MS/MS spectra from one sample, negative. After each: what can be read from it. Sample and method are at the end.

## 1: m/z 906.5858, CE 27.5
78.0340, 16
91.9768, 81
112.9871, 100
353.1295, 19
Composition C48H86NNaO11P-; not identified further. Another ion of the same compound would help confirm this. Estimated probability 0.95. tR 10.3 min.
Annotated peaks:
- 112.9871: C2H2NaO4-

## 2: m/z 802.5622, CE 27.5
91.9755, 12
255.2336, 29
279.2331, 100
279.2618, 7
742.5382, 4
[M+HCOO]- of PC 16:0_18:2, C42H80NO8P (rule-based lipid annotation). tR 10.3 min.
Annotated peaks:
- 255.2336: C16H31O2-
- 279.2331: C18H31O2-
- 742.5382: C41H77NO8P-

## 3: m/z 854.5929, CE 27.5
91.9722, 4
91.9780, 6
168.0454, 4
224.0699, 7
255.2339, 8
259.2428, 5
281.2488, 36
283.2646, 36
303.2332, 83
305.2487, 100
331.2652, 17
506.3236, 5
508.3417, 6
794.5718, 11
Fragments are those of a phosphatidylcholine. Mass fits PC 38:4, C46H84NO8P, as [M+HCOO]-. tR 10.5 min.
Annotated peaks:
- 168.0454: C11H6NO-
- 224.0699: C7H15NO5P-
- 255.2339: C16H31O2-
- 259.2428: C19H31-
- 281.2488: C18H33O2-
- 283.2646: C18H35O2-
- 303.2332: C20H31O2-
- 305.2487: C20H33O2-
- 331.2652: C22H35O2-
- 506.3236: C25H49NO7P-
- 508.3417: C25H51NO7P-
- 794.5718: C45H81NO8P-

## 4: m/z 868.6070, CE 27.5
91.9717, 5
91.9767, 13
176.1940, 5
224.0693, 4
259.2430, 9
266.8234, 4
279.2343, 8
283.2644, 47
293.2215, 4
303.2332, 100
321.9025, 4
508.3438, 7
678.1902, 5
Ion C48H87NO10P-, likely [M+HCOO]- of C47H86NO8P; structure open. Likely class: Glycerophospholipids. Estimated probability 0.92. tR 10.9 min.
Annotated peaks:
- 224.0693: C7H15NO5P-
- 259.2430: C19H31-
- 279.2343: C18H31O2-
- 283.2644: C18H35O2-
- 303.2332: C20H31O2-
- 508.3438: C25H51NO7P-

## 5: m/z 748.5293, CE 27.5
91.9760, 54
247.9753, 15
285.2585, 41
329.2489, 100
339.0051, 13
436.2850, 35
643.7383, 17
Ion C43H75NO7P-, likely [M-H]- of C43H76NO7P; structure open. Likely class: Glycerophospholipids. Estimated probability 0.93. tR 11.0 min.
Annotated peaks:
- 285.2585: C21H33-
- 329.2489: C22H33O2-
- 436.2850: C21H43NO6P-

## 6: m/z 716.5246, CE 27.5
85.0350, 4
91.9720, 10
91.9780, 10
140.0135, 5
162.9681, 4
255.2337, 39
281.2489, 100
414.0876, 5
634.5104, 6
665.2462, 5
Fragments are those of a phosphatidylethanolamine. Mass fits PE 16:0_18:1, C39H76NO8P, as [M-H]-. tR 11.1 min.
Annotated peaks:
- 255.2337: C16H31O2-
- 281.2489: C18H33O2-

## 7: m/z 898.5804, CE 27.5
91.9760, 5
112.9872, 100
Composition C46H86NNaO12P-; not identified further. Another ion of the same compound would help confirm this. Estimated probability 0.96. tR 11.4 min.

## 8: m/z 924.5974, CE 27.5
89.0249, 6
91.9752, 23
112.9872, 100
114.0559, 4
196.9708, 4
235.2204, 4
Composition C48H88NNaO12P-; not identified further. Another ion of the same compound would help confirm this. Estimated probability 0.92. tR 11.7 min.
Annotated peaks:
- 89.0249: C3H5O3-
- 112.9872: C2H2NaO4-
- 114.0559: C5H8NO2-

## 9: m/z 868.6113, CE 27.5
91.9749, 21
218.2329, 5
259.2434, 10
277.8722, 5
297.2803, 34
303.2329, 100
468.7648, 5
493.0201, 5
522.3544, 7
Ion C48H87NO10P-, likely [M+HCOO]- of C47H86NO8P; structure open. Likely class: Glycerophospholipids. Estimated probability 0.96. tR 12.1 min.
Annotated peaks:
- 259.2434: C19H31-
- 297.2803: C19H37O2-
- 303.2329: C20H31O2-
- 522.3544: C26H53NO7P-

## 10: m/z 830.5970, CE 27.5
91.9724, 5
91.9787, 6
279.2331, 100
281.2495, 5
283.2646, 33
Ion C45H85NO10P-, likely [M+HCOO]- of C44H84NO8P; structure open. Likely class: Glycerophospholipids. Estimated probability 0.97. tR 12.2 min.
Annotated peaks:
- 279.2331: C18H31O2-
- 281.2495: C18H33O2-
- 283.2646: C18H35O2-

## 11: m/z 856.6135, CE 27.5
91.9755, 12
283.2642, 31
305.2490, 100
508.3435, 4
Ion C47H87NO10P-, likely [M+HCOO]- of C46H86NO8P; structure open. Likely class: Glycerophospholipids. Estimated probability 0.99. tR 12.4 min.
Annotated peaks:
- 283.2642: C18H35O2-
- 305.2490: C20H33O2-
- 508.3435: C25H51NO7P-

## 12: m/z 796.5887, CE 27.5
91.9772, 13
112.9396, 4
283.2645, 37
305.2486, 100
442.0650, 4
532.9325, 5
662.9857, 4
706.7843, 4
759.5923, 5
Composition C45H83NO8P-; not identified further. Another ion of the same compound would help confirm this. Estimated probability 0.92. tR 12.5 min.
Annotated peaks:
- 283.2645: C18H35O2-
- 305.2486: C20H33O2-

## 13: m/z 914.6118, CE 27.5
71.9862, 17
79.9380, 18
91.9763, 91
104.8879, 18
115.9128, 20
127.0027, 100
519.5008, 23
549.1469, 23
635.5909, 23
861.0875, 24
Composition C47H90NNaO12P-; not identified further. Another ion of the same compound would help confirm this. Estimated probability 0.96. tR 13.0 min.
Annotated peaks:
- 127.0027: C3H4NaO4-

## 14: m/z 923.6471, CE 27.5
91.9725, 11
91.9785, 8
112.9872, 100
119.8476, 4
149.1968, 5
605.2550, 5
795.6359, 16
Composition C49H93N2NaO10P-; not identified further. Another ion of the same compound would help confirm this. Estimated probability 0.94. tR 13.1 min.

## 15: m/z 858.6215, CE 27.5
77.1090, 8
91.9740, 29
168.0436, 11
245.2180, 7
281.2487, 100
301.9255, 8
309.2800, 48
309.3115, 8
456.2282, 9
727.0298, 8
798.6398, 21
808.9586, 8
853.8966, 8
Ion C47H89NO10P-, likely [M+HCOO]- of C46H88NO8P; structure open. Likely class: Glycerophospholipids. Estimated probability 0.94. tR 13.1 min.
Annotated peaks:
- 168.0436: C4H11NO4P-
- 281.2487: C18H33O2-
- 309.2800: C20H37O2-

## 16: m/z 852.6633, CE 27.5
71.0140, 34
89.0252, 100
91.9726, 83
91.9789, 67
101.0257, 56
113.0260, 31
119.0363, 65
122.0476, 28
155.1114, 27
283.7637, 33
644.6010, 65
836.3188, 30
Composition C49H90NO10-; not identified further. Estimated probability 0.94. tR 13.6 min.
Annotated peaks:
- 71.0140: C3H3O2-
- 89.0252: C3H5O3-
- 101.0257: C4H5O3-
- 113.0260: C5H5O3-
- 119.0363: C4H7O4-
- 644.6010: C42H78NO3-

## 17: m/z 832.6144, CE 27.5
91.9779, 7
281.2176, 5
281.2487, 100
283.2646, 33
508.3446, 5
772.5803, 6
No confident match or formula. tR 13.7 min.

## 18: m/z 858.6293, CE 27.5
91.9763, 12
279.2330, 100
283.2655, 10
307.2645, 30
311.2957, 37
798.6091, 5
[M+HCOO]- of PC 38:2, C46H88NO8P. Estimated probability 0.96. tR 13.8 min.
Annotated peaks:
- 279.2330: C18H31O2-
- 283.2655: C18H35O2-
- 307.2645: C20H35O2-
- 311.2957: C20H39O2-

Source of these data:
Mass spectrometer: Thermo Q Exactive Orbitrap
Sample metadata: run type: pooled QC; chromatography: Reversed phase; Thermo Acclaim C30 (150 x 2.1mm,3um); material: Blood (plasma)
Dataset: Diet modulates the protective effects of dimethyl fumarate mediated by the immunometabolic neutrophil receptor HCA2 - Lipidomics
